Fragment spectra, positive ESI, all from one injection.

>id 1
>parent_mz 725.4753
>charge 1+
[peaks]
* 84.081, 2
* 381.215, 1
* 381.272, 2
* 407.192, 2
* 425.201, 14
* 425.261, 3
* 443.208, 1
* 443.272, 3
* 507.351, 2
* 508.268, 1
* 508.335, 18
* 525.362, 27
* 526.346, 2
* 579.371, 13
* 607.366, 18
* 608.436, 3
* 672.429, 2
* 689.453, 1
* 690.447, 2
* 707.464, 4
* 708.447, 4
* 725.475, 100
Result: Formula C35H62ClFN10O3 ([M+H]+), rings plus double bonds: 9. No structure assigned. tR 7.8 min.
Annotated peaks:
84.081 C5H10N+
407.192 C22H29ClFN2O2+
425.201 C22H31ClFN2O3+
443.208 C18H29ClFN8O2+
607.366 C30H49ClFN8O2+
608.436 C33H58ClFN6O+•
672.429 C35H56ClFN9O+ (2 H2O + NH3 lost)
689.453 C35H59ClFN10O+ (2 H2O lost)
707.464 C35H61ClFN10O2+ (H2O lost)
708.447 C35H60ClFN9O3+ (NH3 lost)
725.475 C35H63ClFN10O3+ precursor

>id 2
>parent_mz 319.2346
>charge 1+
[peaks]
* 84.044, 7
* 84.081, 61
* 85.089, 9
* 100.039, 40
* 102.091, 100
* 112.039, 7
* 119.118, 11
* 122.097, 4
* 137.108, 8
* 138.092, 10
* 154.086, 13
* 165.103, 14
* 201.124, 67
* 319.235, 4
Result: Ion C14H31N4O4+, likely [M+H]+ of C14H30N4O4; structure open. tR 7.8 min.
Structure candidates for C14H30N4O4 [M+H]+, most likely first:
NCCCCCN(O)C(=O)CCC(=O)NCCCCCNO (in silico), p=17%
NCCCCCN(O)C(=O)CCC(=O)N(O)CCCCCN (in silico), p=4%
not listed, p=79%
Annotated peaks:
84.044 C4H6NO+
84.081 C5H10N+
100.039 C4H6NO2+
102.091 C5H12NO+
112.039 C5H6NO2+
119.118 C5H15N2O+
122.097 C8H12N+
137.108 C8H13N2+
138.092 C8H12NO+
154.086 C8H12NO2+
165.103 C9H13N2O+
201.124 C9H17N2O3+
319.235 C14H31N4O4+ precursor

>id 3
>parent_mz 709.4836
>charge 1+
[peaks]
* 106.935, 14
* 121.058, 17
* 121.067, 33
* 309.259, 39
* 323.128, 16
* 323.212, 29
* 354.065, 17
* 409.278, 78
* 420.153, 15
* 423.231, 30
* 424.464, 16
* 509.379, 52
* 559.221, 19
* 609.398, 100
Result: Ion C34H66N6NaO8+, likely [M+Na]+ of C34H66N6O8; structure open. This ion alone may not settle the call. tR 7.8 min.
Annotated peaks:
309.259 C23H33+
323.212 C21H27N2O+

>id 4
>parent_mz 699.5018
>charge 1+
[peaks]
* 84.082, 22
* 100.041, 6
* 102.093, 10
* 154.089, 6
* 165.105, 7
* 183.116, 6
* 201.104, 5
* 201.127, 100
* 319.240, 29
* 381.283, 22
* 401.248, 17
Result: Ion C35H67N6O8+, likely [M+H]+ of C35H66N6O8; structure open. tR 7.8 min.
Structure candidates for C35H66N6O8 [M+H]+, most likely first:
CCCCCCCCC=CCC(=O)N(O)CCCCCNC(=O)CCC(=O)N(O)CCCCCNC(=O)CCC(=O)N(O)CCCCCN, p=14%
not listed, p=86%
Annotated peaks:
183.116 C14H15+
201.127 C14H17O+
381.283 C15H37N6O5+

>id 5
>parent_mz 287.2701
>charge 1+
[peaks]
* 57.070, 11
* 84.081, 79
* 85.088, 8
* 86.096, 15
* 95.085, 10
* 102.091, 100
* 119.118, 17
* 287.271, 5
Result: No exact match. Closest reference: Lys-C11:0, CCCCCCCCCCC(=O)NC(CCCCN)C(=O)O ([M+H]+ 315.2642), shifted by -27.9949 (-CO). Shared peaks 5, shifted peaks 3. Ion C16H35N2O2+, neutral C16H34N2O2. The link is tentative. tR 7.9 min.
Annotated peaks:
84.081 C5H10N+
95.085 C7H11+
102.091 C5H12NO+
119.118 C5H15N2O+
287.271 C16H35N2O2+ precursor

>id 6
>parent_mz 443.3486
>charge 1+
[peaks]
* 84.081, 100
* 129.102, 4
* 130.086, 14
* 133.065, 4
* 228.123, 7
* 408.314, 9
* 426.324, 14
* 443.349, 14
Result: Ion formula C24H47N2O5+; adduct and structure open. Class: Carboxylic acids and derivatives. tR 7.9 min.
Annotated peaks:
84.081 C5H10N+
129.102 C6H13N2O+
130.086 C6H12NO2+
133.065 C9H9O+
228.123 C11H18NO4+
443.349 C24H47N2O5+ precursor

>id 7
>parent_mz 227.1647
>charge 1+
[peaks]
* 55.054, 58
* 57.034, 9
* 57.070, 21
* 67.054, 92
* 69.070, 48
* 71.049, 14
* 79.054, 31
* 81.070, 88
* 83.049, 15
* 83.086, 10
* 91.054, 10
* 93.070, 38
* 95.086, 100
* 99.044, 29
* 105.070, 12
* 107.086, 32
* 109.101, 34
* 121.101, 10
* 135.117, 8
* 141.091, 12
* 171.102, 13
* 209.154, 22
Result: Ion C13H23O3+, likely [M+H]+ of C13H22O3; structure open. tR 7.9 min.
Annotated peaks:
55.054 C4H7+
57.034 C3H5O+
57.070 C4H9+
67.054 C5H7+
69.070 C5H9+
71.049 C4H7O+
79.054 C6H7+
81.070 C6H9+
83.049 C5H7O+
83.086 C6H11+
91.054 C7H7+
93.070 C7H9+
95.086 C7H11+
99.044 C5H7O2+
105.070 C8H9+
107.086 C8H11+
109.101 C8H13+
121.101 C9H13+
135.117 C10H15+ (C3H8O3 lost)
141.091 C8H13O2+ (C5H10O lost)
171.102 C9H15O3+ (C4H8 lost)
209.154 C13H21O2+ (H2O lost)

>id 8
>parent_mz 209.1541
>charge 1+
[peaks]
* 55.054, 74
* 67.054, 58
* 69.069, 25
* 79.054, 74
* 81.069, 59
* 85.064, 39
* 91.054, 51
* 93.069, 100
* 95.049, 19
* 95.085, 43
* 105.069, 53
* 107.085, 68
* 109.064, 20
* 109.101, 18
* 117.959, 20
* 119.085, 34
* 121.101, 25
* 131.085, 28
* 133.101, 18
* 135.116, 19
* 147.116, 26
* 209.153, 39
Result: Ion formula C13H21O2+; adduct and structure open. tR 7.9 min.
Annotated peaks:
55.054 C4H7+
67.054 C5H7+
69.069 C5H9+
79.054 C6H7+
81.069 C6H9+
85.064 C5H9O+
91.054 C7H7+
93.069 C7H9+
95.049 C6H7O+
95.085 C7H11+
105.069 C8H9+
107.085 C8H11+
109.064 C7H9O+
109.101 C8H13+
119.085 C9H11+ (C4H10O2 lost)
121.101 C9H13+ (C4H8O2 lost)
131.085 C10H11+ (C3H10O2 lost)
133.101 C10H13+ (C3H8O2 lost)
135.116 C10H15+ (C3H6O2 lost)
147.116 C11H15+ (C2H6O2 lost)
209.153 C13H21O2+ precursor

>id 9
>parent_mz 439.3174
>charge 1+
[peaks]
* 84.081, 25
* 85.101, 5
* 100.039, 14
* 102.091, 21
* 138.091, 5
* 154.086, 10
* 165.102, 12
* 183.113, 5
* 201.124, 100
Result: Ion formula C24H43N2O5+; adduct and structure open. This ion alone may not settle the call. tR 7.9 min.
Annotated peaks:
84.081 C5H10N+
85.101 C6H13+
100.039 C4H6NO2+
102.091 C5H12NO+
138.091 C8H12NO+
154.086 C8H12NO2+
165.102 C9H13N2O+
183.113 C9H15N2O2+
201.124 C9H17N2O3+

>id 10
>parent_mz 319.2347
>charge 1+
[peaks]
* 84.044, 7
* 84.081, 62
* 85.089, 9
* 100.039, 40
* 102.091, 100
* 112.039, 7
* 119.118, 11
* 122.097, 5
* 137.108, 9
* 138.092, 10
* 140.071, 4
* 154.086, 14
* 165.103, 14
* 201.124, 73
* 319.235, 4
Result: Ion C14H31N4O4+, likely [M+H]+ of C14H30N4O4; structure open. tR 8.0 min.
Structure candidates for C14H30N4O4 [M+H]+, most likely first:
NCCCCCN(O)C(=O)CCC(=O)NCCCCCNO (in silico), p=17%
NCCCCCN(O)C(=O)CCC(=O)N(O)CCCCCN (in silico), p=4%
not listed, p=79%
Annotated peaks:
84.044 C4H6NO+
84.081 C5H10N+
100.039 C4H6NO2+
102.091 C5H12NO+
112.039 C5H6NO2+
119.118 C5H15N2O+
122.097 C8H12N+
137.108 C8H13N2+
138.092 C8H12NO+
140.071 C7H10NO2+
154.086 C8H12NO2+
165.103 C9H13N2O+
201.124 C9H17N2O3+
319.235 C14H31N4O4+ precursor

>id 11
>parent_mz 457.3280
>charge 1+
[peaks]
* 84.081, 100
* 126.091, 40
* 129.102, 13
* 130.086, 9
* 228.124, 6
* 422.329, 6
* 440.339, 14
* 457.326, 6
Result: Ion C24H45N2O6+, likely [M+H]+ of C24H44N2O6; structure open. Class: Carboxylic acids and derivatives. tR 8.0 min.
Structure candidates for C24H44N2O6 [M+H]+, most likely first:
CC(=O)NCCCCC(NC(=O)CCCCCCCCCCCCCCC(=O)O)C(=O)O (in silico), p=6%
CC(=O)NC(CCCCNC(=O)CCCCCCCCCCCCCCC(=O)O)C(=O)O (in silico), p=6%
not listed, p=88%
Annotated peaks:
84.081 C5H10N+
126.091 C7H12NO+
129.102 C6H13N2O+
130.086 C6H12NO2+
228.124 C11H18NO4+
457.326 C24H45N2O6+ precursor

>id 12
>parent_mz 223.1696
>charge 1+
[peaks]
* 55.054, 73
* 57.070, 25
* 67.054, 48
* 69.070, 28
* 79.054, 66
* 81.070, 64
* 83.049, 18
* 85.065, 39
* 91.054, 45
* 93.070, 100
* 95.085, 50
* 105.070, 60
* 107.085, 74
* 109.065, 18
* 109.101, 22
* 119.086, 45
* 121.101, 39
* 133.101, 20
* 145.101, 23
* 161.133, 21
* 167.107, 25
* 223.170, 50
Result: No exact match. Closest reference: b-Caryophyllene oxide, C=C1CCC2OC2(C)CCC2C1CC2(C)C ([M+H]+ 221.1900), shifted by +1.9793 (+O -CH2). 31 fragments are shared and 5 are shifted. Ion C14H23O2+, neutral C14H22O2. The scaffold is a hypothesis. tR 8.0 min.
Annotated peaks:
55.054 C4H7+
57.070 C4H9+
67.054 C5H7+
69.070 C5H9+
79.054 C6H7+
81.070 C6H9+
83.049 C5H7O+
85.065 C5H9O+
91.054 C7H7+
93.070 C7H9+
95.085 C7H11+
105.070 C8H9+
107.085 C8H11+
109.065 C7H9O+
109.101 C8H13+
119.086 C9H11+
121.101 C9H13+
133.101 C10H13+ (C4H10O2 lost)
145.101 C11H13+ (C3H10O2 lost)
161.133 C12H17+ (C2H6O2 lost)
167.107 C10H15O2+ (C4H8 lost)
223.170 C14H23O2+ precursor

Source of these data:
Organism or sample type: Streptomyces coelicolor
Acquired on: Orbitrap ID-X
This injection: method: Orbitrap ID-X LC-MS/MS; extract: butanol
Title: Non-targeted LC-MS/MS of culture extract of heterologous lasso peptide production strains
